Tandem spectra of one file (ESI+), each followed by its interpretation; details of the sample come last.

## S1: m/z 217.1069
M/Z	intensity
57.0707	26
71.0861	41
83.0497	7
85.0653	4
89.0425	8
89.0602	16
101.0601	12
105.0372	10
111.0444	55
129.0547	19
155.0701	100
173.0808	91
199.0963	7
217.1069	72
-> Composition C10H17O5+; not identified further. (p = 0.99). Elutes at 25.1 min.
Assigned peaks: m/z 57.0707 C4H9+ | m/z 71.0861 C5H11+ | m/z 83.0497 C5H7O+ | m/z 89.0602 C4H9O2+ | m/z 101.0601 C5H9O2+ | m/z 111.0444 C6H7O2+ | m/z 129.0547 C6H9O3+ (C4H8O2 lost) | m/z 155.0701 C8H11O3+ (C2H6O2 lost) | m/z 173.0808 C8H13O4+ (C2H4O lost) | m/z 199.0963 C10H15O4+ (H2O lost) | m/z 217.1069 C10H17O5+ (precursor)

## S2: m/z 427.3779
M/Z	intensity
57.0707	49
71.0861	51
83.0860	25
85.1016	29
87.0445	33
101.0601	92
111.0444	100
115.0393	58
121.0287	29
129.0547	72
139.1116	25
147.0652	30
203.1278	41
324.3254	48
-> C26H51O4+; most likely C26H50O4 as [M+H]+. No structure assigned. Likely class: Fatty Acyls. (p = 0.97). Elutes at 25.2 min.
Assigned peaks: m/z 57.0707 C4H9+ | m/z 71.0861 C5H11+ | m/z 83.0860 C6H11+ | m/z 85.1016 C6H13+ | m/z 87.0445 C4H7O2+ | m/z 101.0601 C5H9O2+ | m/z 111.0444 C6H7O2+ | m/z 115.0393 C5H7O3+ | m/z 129.0547 C6H9O3+ | m/z 139.1116 C9H15O+ | m/z 147.0652 C6H11O4+ | m/z 203.1278 C10H19O4+

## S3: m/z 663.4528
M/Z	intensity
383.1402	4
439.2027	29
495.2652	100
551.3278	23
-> Level 2: Tris(2,4-di-tert-butylphenyl)phosphate | C42H63O4P | [M+H]+ | CC(C)(C)c1ccc(OP(=O)(Oc2ccc(C(C)(C)C)cc2C(C)(C)C)Oc2ccc(C(C)(C)C)cc2C(C)(C)C)c(C(C)(C)C)c1. Class: Organic acids and derivatives / Organic phosphoric acids and derivatives. Elutes at 25.2 min.
Assigned peaks: m/z 383.1402 C22H24O4P+ | m/z 439.2027 C26H32O4P+ | m/z 495.2652 C30H40O4P+ | m/z 551.3278 C34H48O4P+

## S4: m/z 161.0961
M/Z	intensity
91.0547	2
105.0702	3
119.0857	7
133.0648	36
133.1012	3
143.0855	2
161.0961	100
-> Composition C11H13O+; not identified further. (p = 1.00). Elutes at 25.5 min.
Assigned peaks: m/z 91.0547 C7H7+ (C4H6O lost) | m/z 105.0702 C8H9+ (C3H4O lost) | m/z 119.0857 C9H11+ (C2H2O lost) | m/z 133.0648 C9H9O+ (C2H4 lost) | m/z 133.1012 C10H13+ (CO lost) | m/z 143.0855 C11H11+ (H2O lost) | m/z 161.0961 C11H13O+ (precursor)

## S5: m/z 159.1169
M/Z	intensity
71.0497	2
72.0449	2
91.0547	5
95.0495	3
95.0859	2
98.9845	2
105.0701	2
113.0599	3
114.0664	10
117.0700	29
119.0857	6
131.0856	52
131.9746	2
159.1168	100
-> Composition C12H15+; not identified further. (p = 0.97). Elutes at 25.5 min.
Assigned peaks: m/z 91.0547 C7H7+ (C5H8 lost) | m/z 95.0859 C7H11+ (C5H4 lost) | m/z 105.0701 C8H9+ (C4H6 lost) | m/z 117.0700 C9H9+ (C3H6 lost) | m/z 119.0857 C9H11+ (C3H4 lost) | m/z 131.0856 C10H11+ (C2H4 lost) | m/z 159.1168 C12H15+ (precursor)

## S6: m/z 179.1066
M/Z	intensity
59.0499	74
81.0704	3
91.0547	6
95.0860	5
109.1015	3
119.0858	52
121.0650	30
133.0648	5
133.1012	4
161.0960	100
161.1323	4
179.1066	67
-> C11H15O2+; most likely C11H14O2 as [M+H]+. No structure assigned. Likely class: Organooxygen compounds. (p = 0.96). Elutes at 25.6 min.
Chance of each structure for C11H14O2 [M+H]+: 1-[4-(2-hydroxypropan-2-yl)phenyl]ethanone, CC(=O)c1ccc(C(C)(C)O)cc1: 0.31 | 1-[3-(2-hydroxypropan-2-yl)phenyl]ethanone, CC(=O)c1cccc(C(C)(C)O)c1: 0.08 | other: 0.61
Assigned peaks: m/z 59.0499 C3H7O+ | m/z 91.0547 C7H7+ (C4H8O2 lost) | m/z 95.0860 C7H11+ (C4H4O2 lost) | m/z 119.0858 C9H11+ (C2H4O2 lost) | m/z 121.0650 C8H9O+ (C3H6O lost) | m/z 133.0648 C9H9O+ (C2H6O lost) | m/z 133.1012 C10H13+ (CH2O2 lost) | m/z 161.0960 C11H13O+ (H2O lost) | m/z 179.1066 C11H15O2+ (precursor)

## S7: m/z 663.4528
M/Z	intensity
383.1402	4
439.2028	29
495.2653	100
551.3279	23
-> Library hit: Tris(2,4-di-tert-butylphenyl)phosphate; C42H63O4P; [M+H]+; CC(C)(C)c1ccc(OP(=O)(Oc2ccc(C(C)(C)C)cc2C(C)(C)C)Oc2ccc(C(C)(C)C)cc2C(C)(C)C)c(C(C)(C)C)c1. (Organic acids and derivatives / Organic phosphoric acids and derivatives). Elutes at 25.8 min.
Assigned peaks: m/z 383.1402 C22H24O4P+ | m/z 439.2028 C26H32O4P+ | m/z 495.2653 C30H40O4P+ | m/z 551.3279 C34H48O4P+

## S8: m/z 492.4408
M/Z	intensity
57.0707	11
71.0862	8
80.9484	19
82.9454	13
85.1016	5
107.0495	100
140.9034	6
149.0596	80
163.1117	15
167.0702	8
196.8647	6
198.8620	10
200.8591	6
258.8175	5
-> C31H58NO3+; most likely C31H54O3 as [M+NH4]+. No structure assigned. Likely class: Fatty Acyls. (p = 0.99). Elutes at 25.8 min.
Chance of each structure for C31H54O3 [M+NH4]+: octadecyl 3-(3-tert-butyl-4-hydroxyphenyl)propanoate, CCCCCCCCCCCCCCCCCCOC(=O)CCc1ccc(O)c(C(C)(C)C)c1: 0.24 | tetradecyl 3-(3,5-ditert-butyl-4-hydroxyphenyl)propanoate, CCCCCCCCCCCCCCOC(=O)CCc1cc(C(C)(C)C)c(O)c(C(C)(C)C)c1: 0.15 | octadecan-2-yl 3-(3-tert-butyl-4-hydroxyphenyl)propanoate, CCCCCCCCCCCCCCCCC(C)OC(=O)CCc1ccc(O)c(C(C)(C)C)c1: 0.04 | other: 0.57
Assigned peaks: m/z 57.0707 C4H9+ | m/z 71.0862 C5H11+ | m/z 85.1016 C6H13+ | m/z 107.0495 C7H7O+ | m/z 149.0596 C9H9O2+ | m/z 163.1117 C11H15O+ | m/z 167.0702 C9H11O3+

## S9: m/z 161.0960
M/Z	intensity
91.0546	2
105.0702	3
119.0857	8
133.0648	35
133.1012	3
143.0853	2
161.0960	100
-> Composition C11H13O+; not identified further. (p = 1.00). Elutes at 26.1 min.
Assigned peaks: m/z 91.0546 C7H7+ (C4H6O lost) | m/z 105.0702 C8H9+ (C3H4O lost) | m/z 119.0857 C9H11+ (C2H2O lost) | m/z 133.0648 C9H9O+ (C2H4 lost) | m/z 133.1012 C10H13+ (CO lost) | m/z 143.0853 C11H11+ (H2O lost) | m/z 161.0960 C11H13O+ (precursor)

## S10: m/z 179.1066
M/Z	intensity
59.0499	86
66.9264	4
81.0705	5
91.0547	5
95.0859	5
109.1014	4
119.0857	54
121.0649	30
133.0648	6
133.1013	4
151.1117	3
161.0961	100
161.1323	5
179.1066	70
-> Composition C11H15O2+; not identified further. Likely class: Organooxygen compounds. (p = 1.00). Elutes at 26.1 min.
Assigned peaks: m/z 59.0499 C3H7O+ | m/z 81.0705 C6H9+ (C5H6O2 lost) | m/z 91.0547 C7H7+ (C4H8O2 lost) | m/z 95.0859 C7H11+ (C4H4O2 lost) | m/z 119.0857 C9H11+ (C2H4O2 lost) | m/z 121.0649 C8H9O+ (C3H6O lost) | m/z 133.0648 C9H9O+ (C2H6O lost) | m/z 161.0961 C11H13O+ (H2O lost) | m/z 179.1066 C11H15O2+ (precursor)

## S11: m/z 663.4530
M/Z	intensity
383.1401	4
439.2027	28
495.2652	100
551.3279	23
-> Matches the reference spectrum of Tris(2,4-di-tert-butylphenyl)phosphate. Formula C42H63O4P, ion [M+H]+, structure CC(C)(C)c1ccc(OP(=O)(Oc2ccc(C(C)(C)C)cc2C(C)(C)C)Oc2ccc(C(C)(C)C)cc2C(C)(C)C)c(C(C)(C)C)c1. No standard was run, so an isomer is possible. Compound class: Organic acids and derivatives > Organic phosphoric acids and derivatives. Elutes at 26.3 min.
Assigned peaks: m/z 383.1401 C22H24O4P+ | m/z 439.2027 C26H32O4P+ | m/z 495.2652 C30H40O4P+ | m/z 551.3279 C34H48O4P+

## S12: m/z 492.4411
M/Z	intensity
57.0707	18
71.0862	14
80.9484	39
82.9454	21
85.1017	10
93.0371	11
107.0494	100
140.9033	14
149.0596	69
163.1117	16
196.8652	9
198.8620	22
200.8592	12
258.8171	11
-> C31H58NO3+; most likely C31H54O3 as [M+NH4]+. No structure assigned. Likely class: Fatty Acyls. (p = 0.98). Elutes at 26.4 min.
Chance of each structure for C31H54O3 [M+NH4]+: octadecyl 3-(3-tert-butyl-4-hydroxyphenyl)propanoate, CCCCCCCCCCCCCCCCCCOC(=O)CCc1ccc(O)c(C(C)(C)C)c1: 0.24 | tetradecyl 3-(3,5-ditert-butyl-4-hydroxyphenyl)propanoate, CCCCCCCCCCCCCCOC(=O)CCc1cc(C(C)(C)C)c(O)c(C(C)(C)C)c1: 0.15 | octadecan-2-yl 3-(3-tert-butyl-4-hydroxyphenyl)propanoate, CCCCCCCCCCCCCCCCC(C)OC(=O)CCc1ccc(O)c(C(C)(C)C)c1: 0.04 | other: 0.57
Assigned peaks: m/z 57.0707 C4H9+ | m/z 71.0862 C5H11+ | m/z 85.1017 C6H13+ | m/z 107.0494 C7H7O+ | m/z 149.0596 C9H9O2+ | m/z 163.1117 C11H15O+

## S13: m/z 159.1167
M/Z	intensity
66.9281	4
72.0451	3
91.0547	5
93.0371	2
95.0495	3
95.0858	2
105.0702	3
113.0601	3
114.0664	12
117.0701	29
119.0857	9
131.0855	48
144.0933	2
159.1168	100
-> Composition C12H15+; not identified further. (p = 0.97). Elutes at 26.5 min.
Assigned peaks: m/z 91.0547 C7H7+ (C5H8 lost) | m/z 105.0702 C8H9+ (C4H6 lost) | m/z 117.0701 C9H9+ (C3H6 lost) | m/z 119.0857 C9H11+ (C3H4 lost) | m/z 131.0855 C10H11+ (C2H4 lost) | m/z 159.1168 C12H15+ (precursor)

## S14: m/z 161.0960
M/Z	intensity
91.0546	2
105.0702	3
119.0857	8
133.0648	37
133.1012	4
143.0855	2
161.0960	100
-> Composition C11H13O+; not identified further. (p = 1.00). Elutes at 26.6 min.
Assigned peaks: m/z 91.0546 C7H7+ (C4H6O lost) | m/z 105.0702 C8H9+ (C3H4O lost) | m/z 119.0857 C9H11+ (C2H2O lost) | m/z 133.0648 C9H9O+ (C2H4 lost) | m/z 133.1012 C10H13+ (CO lost) | m/z 143.0855 C11H11+ (H2O lost) | m/z 161.0960 C11H13O+ (precursor)

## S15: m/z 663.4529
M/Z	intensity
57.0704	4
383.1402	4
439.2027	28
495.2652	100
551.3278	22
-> Level 2: Tris(2,4-di-tert-butylphenyl)phosphate | C42H63O4P | [M+H]+ | CC(C)(C)c1ccc(OP(=O)(Oc2ccc(C(C)(C)C)cc2C(C)(C)C)Oc2ccc(C(C)(C)C)cc2C(C)(C)C)c(C(C)(C)C)c1. Class: Organic acids and derivatives / Organic phosphoric acids and derivatives. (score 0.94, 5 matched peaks). Elutes at 26.9 min.
Assigned peaks: m/z 383.1402 C22H24O4P+ | m/z 439.2027 C26H32O4P+ | m/z 495.2652 C30H40O4P+ | m/z 551.3278 C34H48O4P+

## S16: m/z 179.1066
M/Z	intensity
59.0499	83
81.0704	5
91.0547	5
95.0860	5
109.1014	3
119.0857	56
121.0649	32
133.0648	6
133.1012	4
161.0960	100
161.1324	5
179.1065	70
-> Composition C11H15O2+; not identified further. Likely class: Organooxygen compounds. (p = 1.00). Elutes at 26.9 min.
Assigned peaks: m/z 59.0499 C3H7O+ | m/z 81.0704 C6H9+ (C5H6O2 lost) | m/z 91.0547 C7H7+ (C4H8O2 lost) | m/z 95.0860 C7H11+ (C4H4O2 lost) | m/z 119.0857 C9H11+ (C2H4O2 lost) | m/z 121.0649 C8H9O+ (C3H6O lost) | m/z 133.0648 C9H9O+ (C2H6O lost) | m/z 161.0960 C11H13O+ (H2O lost) | m/z 179.1065 C11H15O2+ (precursor)

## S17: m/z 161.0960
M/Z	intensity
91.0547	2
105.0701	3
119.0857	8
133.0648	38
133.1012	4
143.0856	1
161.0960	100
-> Composition C11H13O+; not identified further. (p = 1.00). Elutes at 27.2 min.
Assigned peaks: m/z 91.0547 C7H7+ (C4H6O lost) | m/z 105.0701 C8H9+ (C3H4O lost) | m/z 119.0857 C9H11+ (C2H2O lost) | m/z 133.0648 C9H9O+ (C2H4 lost) | m/z 133.1012 C10H13+ (CO lost) | m/z 161.0960 C11H13O+ (precursor)

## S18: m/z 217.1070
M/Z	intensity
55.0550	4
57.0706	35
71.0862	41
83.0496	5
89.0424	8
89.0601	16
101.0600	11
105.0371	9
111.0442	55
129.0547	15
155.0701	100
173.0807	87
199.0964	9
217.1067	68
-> Composition C10H17O5+; not identified further. (p = 0.99). Elutes at 27.2 min.
Assigned peaks: m/z 55.0550 C4H7+ | m/z 57.0706 C4H9+ | m/z 71.0862 C5H11+ | m/z 83.0496 C5H7O+ | m/z 89.0601 C4H9O2+ | m/z 101.0600 C5H9O2+ | m/z 111.0442 C6H7O2+ | m/z 129.0547 C6H9O3+ (C4H8O2 lost) | m/z 155.0701 C8H11O3+ (C2H6O2 lost) | m/z 173.0807 C8H13O4+ (C2H4O lost) | m/z 199.0964 C10H15O4+ (H2O lost) | m/z 217.1067 C10H17O5+ (precursor)

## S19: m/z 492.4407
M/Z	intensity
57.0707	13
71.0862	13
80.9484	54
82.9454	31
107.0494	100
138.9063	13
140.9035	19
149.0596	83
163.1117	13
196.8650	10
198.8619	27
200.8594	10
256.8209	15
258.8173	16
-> C31H58NO3+; most likely C31H54O3 as [M+NH4]+. No structure assigned. Likely class: Fatty Acyls. (p = 0.99). Elutes at 27.4 min.
Chance of each structure for C31H54O3 [M+NH4]+: octadecyl 3-(3-tert-butyl-4-hydroxyphenyl)propanoate, CCCCCCCCCCCCCCCCCCOC(=O)CCc1ccc(O)c(C(C)(C)C)c1: 0.24 | tetradecyl 3-(3,5-ditert-butyl-4-hydroxyphenyl)propanoate, CCCCCCCCCCCCCCOC(=O)CCc1cc(C(C)(C)C)c(O)c(C(C)(C)C)c1: 0.15 | octadecan-2-yl 3-(3-tert-butyl-4-hydroxyphenyl)propanoate, CCCCCCCCCCCCCCCCC(C)OC(=O)CCc1ccc(O)c(C(C)(C)C)c1: 0.04 | other: 0.57
Assigned peaks: m/z 57.0707 C4H9+ | m/z 71.0862 C5H11+ | m/z 107.0494 C7H7O+ | m/z 149.0596 C9H9O2+ | m/z 163.1117 C11H15O+

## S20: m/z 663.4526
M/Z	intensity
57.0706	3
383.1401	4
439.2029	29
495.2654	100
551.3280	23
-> Tris(2,4-di-tert-butylphenyl)phosphate, C42H63O4P, [M+H]+, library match (level 2). SMILES CC(C)(C)c1ccc(OP(=O)(Oc2ccc(C(C)(C)C)cc2C(C)(C)C)Oc2ccc(C(C)(C)C)cc2C(C)(C)C)c(C(C)(C)C)c1. Class: Organic acids and derivatives / Organic phosphoric acids and derivatives. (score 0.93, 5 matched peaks). Elutes at 27.4 min.
Assigned peaks: m/z 383.1401 C22H24O4P+ | m/z 439.2029 C26H32O4P+ | m/z 495.2654 C30H40O4P+ | m/z 551.3280 C34H48O4P+

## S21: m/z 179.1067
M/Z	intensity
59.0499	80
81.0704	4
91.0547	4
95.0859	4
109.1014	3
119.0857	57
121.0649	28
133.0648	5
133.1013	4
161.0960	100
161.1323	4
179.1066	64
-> C11H15O2+; most likely C11H14O2 as [M+H]+. No structure assigned. Likely class: Organooxygen compounds. (p = 0.96). Elutes at 27.4 min.
Chance of each structure for C11H14O2 [M+H]+: 1-[4-(2-hydroxypropan-2-yl)phenyl]ethanone, CC(=O)c1ccc(C(C)(C)O)cc1: 0.31 | 1-[3-(2-hydroxypropan-2-yl)phenyl]ethanone, CC(=O)c1cccc(C(C)(C)O)c1: 0.08 | other: 0.61
Assigned peaks: m/z 59.0499 C3H7O+ | m/z 81.0704 C6H9+ (C5H6O2 lost) | m/z 91.0547 C7H7+ (C4H8O2 lost) | m/z 119.0857 C9H11+ (C2H4O2 lost) | m/z 121.0649 C8H9O+ (C3H6O lost) | m/z 133.0648 C9H9O+ (C2H6O lost) | m/z 161.0960 C11H13O+ (H2O lost) | m/z 179.1066 C11H15O2+ (precursor)

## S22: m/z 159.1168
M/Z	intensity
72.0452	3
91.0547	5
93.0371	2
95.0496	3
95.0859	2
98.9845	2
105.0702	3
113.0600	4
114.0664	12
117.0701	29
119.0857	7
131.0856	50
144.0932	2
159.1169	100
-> Composition C12H15+; not identified further. (p = 0.97). Elutes at 27.6 min.
Assigned peaks: m/z 91.0547 C7H7+ (C5H8 lost) | m/z 105.0702 C8H9+ (C4H6 lost) | m/z 117.0701 C9H9+ (C3H6 lost) | m/z 119.0857 C9H11+ (C3H4 lost) | m/z 131.0856 C10H11+ (C2H4 lost) | m/z 159.1169 C12H15+ (precursor)

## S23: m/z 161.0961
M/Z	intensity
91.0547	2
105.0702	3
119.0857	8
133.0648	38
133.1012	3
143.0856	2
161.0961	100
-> Composition C11H13O+; not identified further. (p = 1.00). Elutes at 27.7 min.
Assigned peaks: m/z 91.0547 C7H7+ (C4H6O lost) | m/z 105.0702 C8H9+ (C3H4O lost) | m/z 119.0857 C9H11+ (C2H2O lost) | m/z 133.0648 C9H9O+ (C2H4 lost) | m/z 133.1012 C10H13+ (CO lost) | m/z 143.0856 C11H11+ (H2O lost) | m/z 161.0961 C11H13O+ (precursor)

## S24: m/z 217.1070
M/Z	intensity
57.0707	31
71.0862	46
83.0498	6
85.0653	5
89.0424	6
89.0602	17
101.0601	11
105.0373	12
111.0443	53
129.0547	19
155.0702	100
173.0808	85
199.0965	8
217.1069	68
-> Composition C10H17O5+; not identified further. (p = 0.99). Elutes at 27.8 min.
Assigned peaks: m/z 57.0707 C4H9+ | m/z 71.0862 C5H11+ | m/z 83.0498 C5H7O+ | m/z 85.0653 C5H9O+ | m/z 89.0602 C4H9O2+ | m/z 101.0601 C5H9O2+ | m/z 111.0443 C6H7O2+ | m/z 129.0547 C6H9O3+ (C4H8O2 lost) | m/z 155.0702 C8H11O3+ (C2H6O2 lost) | m/z 173.0808 C8H13O4+ (C2H4O lost) | m/z 199.0965 C10H15O4+ (H2O lost) | m/z 217.1069 C10H17O5+ (precursor)

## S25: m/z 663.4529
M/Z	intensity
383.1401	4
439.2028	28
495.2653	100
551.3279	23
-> C42H63O4P, seen as [M+H]+. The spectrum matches Tris(2,4-di-tert-butylphenyl)phosphate, CC(C)(C)c1ccc(OP(=O)(Oc2ccc(C(C)(C)C)cc2C(C)(C)C)Oc2ccc(C(C)(C)C)cc2C(C)(C)C)c(C(C)(C)C)c1 (MSI level 2). Class: Organic phosphoric acids and derivatives. Elutes at 28.0 min.
Assigned peaks: m/z 383.1401 C22H24O4P+ | m/z 439.2028 C26H32O4P+ | m/z 495.2653 C30H40O4P+ | m/z 551.3279 C34H48O4P+

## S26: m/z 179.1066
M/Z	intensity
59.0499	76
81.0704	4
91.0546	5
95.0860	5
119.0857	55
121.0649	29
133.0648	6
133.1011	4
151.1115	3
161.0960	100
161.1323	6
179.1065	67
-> C11H15O2+; most likely C11H14O2 as [M+H]+. No structure assigned. Likely class: Organooxygen compounds. (p = 0.96). Elutes at 28.0 min.
Chance of each structure for C11H14O2 [M+H]+: 1-[4-(2-hydroxypropan-2-yl)phenyl]ethanone, CC(=O)c1ccc(C(C)(C)O)cc1: 0.31 | 1-[3-(2-hydroxypropan-2-yl)phenyl]ethanone, CC(=O)c1cccc(C(C)(C)O)c1: 0.08 | other: 0.61
Assigned peaks: m/z 59.0499 C3H7O+ | m/z 81.0704 C6H9+ (C5H6O2 lost) | m/z 91.0546 C7H7+ (C4H8O2 lost) | m/z 95.0860 C7H11+ (C4H4O2 lost) | m/z 119.0857 C9H11+ (C2H4O2 lost) | m/z 121.0649 C8H9O+ (C3H6O lost) | m/z 133.0648 C9H9O+ (C2H6O lost) | m/z 161.0960 C11H13O+ (H2O lost) | m/z 179.1065 C11H15O2+ (precursor)

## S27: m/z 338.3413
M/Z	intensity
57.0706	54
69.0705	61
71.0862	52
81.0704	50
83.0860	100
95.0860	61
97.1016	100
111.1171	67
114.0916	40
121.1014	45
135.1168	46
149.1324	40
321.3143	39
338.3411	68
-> Lipid FA 22:1 amide (C22H43NO, [M+H]+), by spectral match. Belongs to fatty acid amide. Elutes at 28.2 min.
Assigned peaks: m/z 57.0706 C4H9+ | m/z 69.0705 C5H9+ | m/z 71.0862 C5H11+ | m/z 81.0704 C6H9+ | m/z 83.0860 C6H11+ | m/z 95.0860 C7H11+ | m/z 97.1016 C7H13+ | m/z 111.1171 C8H15+ | m/z 114.0916 C6H12NO+ | m/z 121.1014 C9H13+ | m/z 135.1168 C10H15+ | m/z 149.1324 C11H17+ | m/z 338.3411 C22H44NO+ (precursor)

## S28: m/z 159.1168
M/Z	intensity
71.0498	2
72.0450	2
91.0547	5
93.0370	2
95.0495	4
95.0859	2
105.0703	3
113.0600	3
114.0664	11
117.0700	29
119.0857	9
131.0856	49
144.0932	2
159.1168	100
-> Composition C12H15+; not identified further. (p = 0.97). Elutes at 28.2 min.
Assigned peaks: m/z 91.0547 C7H7+ (C5H8 lost) | m/z 95.0859 C7H11+ (C5H4 lost) | m/z 105.0703 C8H9+ (C4H6 lost) | m/z 117.0700 C9H9+ (C3H6 lost) | m/z 119.0857 C9H11+ (C3H4 lost) | m/z 131.0856 C10H11+ (C2H4 lost) | m/z 159.1168 C12H15+ (precursor)

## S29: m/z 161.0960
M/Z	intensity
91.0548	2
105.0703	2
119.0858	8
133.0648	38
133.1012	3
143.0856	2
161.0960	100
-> Composition C11H13O+; not identified further. (p = 1.00). Elutes at 28.3 min.
Assigned peaks: m/z 91.0548 C7H7+ (C4H6O lost) | m/z 105.0703 C8H9+ (C3H4O lost) | m/z 119.0858 C9H11+ (C2H2O lost) | m/z 133.0648 C9H9O+ (C2H4 lost) | m/z 133.1012 C10H13+ (CO lost) | m/z 143.0856 C11H11+ (H2O lost) | m/z 161.0960 C11H13O+ (precursor)

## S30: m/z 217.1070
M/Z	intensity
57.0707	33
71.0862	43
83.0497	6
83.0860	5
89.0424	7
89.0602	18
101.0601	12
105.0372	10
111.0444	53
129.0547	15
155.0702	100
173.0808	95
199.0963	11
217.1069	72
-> Composition C10H17O5+; not identified further. (p = 0.99). Elutes at 28.4 min.
Assigned peaks: m/z 57.0707 C4H9+ | m/z 71.0862 C5H11+ | m/z 83.0497 C5H7O+ | m/z 83.0860 C6H11+ | m/z 89.0602 C4H9O2+ | m/z 101.0601 C5H9O2+ | m/z 111.0444 C6H7O2+ | m/z 129.0547 C6H9O3+ (C4H8O2 lost) | m/z 155.0702 C8H11O3+ (C2H6O2 lost) | m/z 173.0808 C8H13O4+ (C2H4O lost) | m/z 199.0963 C10H15O4+ (H2O lost) | m/z 217.1069 C10H17O5+ (precursor)

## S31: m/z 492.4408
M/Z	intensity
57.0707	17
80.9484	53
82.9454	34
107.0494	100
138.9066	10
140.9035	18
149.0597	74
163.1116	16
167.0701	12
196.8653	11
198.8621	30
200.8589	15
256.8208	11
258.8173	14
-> C31H58NO3+; most likely C31H54O3 as [M+NH4]+. No structure assigned. Likely class: Fatty Acyls. (p = 0.99). Elutes at 28.5 min.
Chance of each structure for C31H54O3 [M+NH4]+: octadecyl 3-(3-tert-butyl-4-hydroxyphenyl)propanoate, CCCCCCCCCCCCCCCCCCOC(=O)CCc1ccc(O)c(C(C)(C)C)c1: 0.24 | tetradecyl 3-(3,5-ditert-butyl-4-hydroxyphenyl)propanoate, CCCCCCCCCCCCCCOC(=O)CCc1cc(C(C)(C)C)c(O)c(C(C)(C)C)c1: 0.15 | octadecan-2-yl 3-(3-tert-butyl-4-hydroxyphenyl)propanoate, CCCCCCCCCCCCCCCCC(C)OC(=O)CCc1ccc(O)c(C(C)(C)C)c1: 0.04 | other: 0.57
Assigned peaks: m/z 57.0707 C4H9+ | m/z 107.0494 C7H7O+ | m/z 149.0597 C9H9O2+ | m/z 163.1116 C11H15O+ | m/z 167.0701 C9H11O3+

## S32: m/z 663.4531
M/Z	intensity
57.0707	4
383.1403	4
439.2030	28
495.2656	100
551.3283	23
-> [M+H]+ of Tris(2,4-di-tert-butylphenyl)phosphate (C42H63O4P); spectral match. CC(C)(C)c1ccc(OP(=O)(Oc2ccc(C(C)(C)C)cc2C(C)(C)C)Oc2ccc(C(C)(C)C)cc2C(C)(C)C)c(C(C)(C)C)c1. Class: Organic phosphoric acids and derivatives. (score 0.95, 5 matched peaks). Elutes at 28.5 min.
Assigned peaks: m/z 383.1403 C22H24O4P+ | m/z 439.2030 C26H32O4P+ | m/z 495.2656 C30H40O4P+ | m/z 551.3283 C34H48O4P+

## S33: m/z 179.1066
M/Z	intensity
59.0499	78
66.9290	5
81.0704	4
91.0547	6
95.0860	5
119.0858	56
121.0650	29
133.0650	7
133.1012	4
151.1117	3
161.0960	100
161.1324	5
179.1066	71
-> Composition C11H15O2+; not identified further. Likely class: Organooxygen compounds. (p = 1.00). Elutes at 28.5 min.
Assigned peaks: m/z 59.0499 C3H7O+ | m/z 91.0547 C7H7+ (C4H8O2 lost) | m/z 95.0860 C7H11+ (C4H4O2 lost) | m/z 119.0858 C9H11+ (C2H4O2 lost) | m/z 121.0650 C8H9O+ (C3H6O lost) | m/z 133.0650 C9H9O+ (C2H6O lost) | m/z 161.0960 C11H13O+ (H2O lost) | m/z 179.1066 C11H15O2+ (precursor)

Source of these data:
Mass spectrometer: Q Exactive
Study design: Spatial metabolomics of deep-sea mussel gill tissue hosting intracellular symbiotic bacteria. The UPLC-MS/MS assay profiles gill filament extracts from several Bathymodiolus and related mussel species, alongside blanks.
Run type: blank
Study: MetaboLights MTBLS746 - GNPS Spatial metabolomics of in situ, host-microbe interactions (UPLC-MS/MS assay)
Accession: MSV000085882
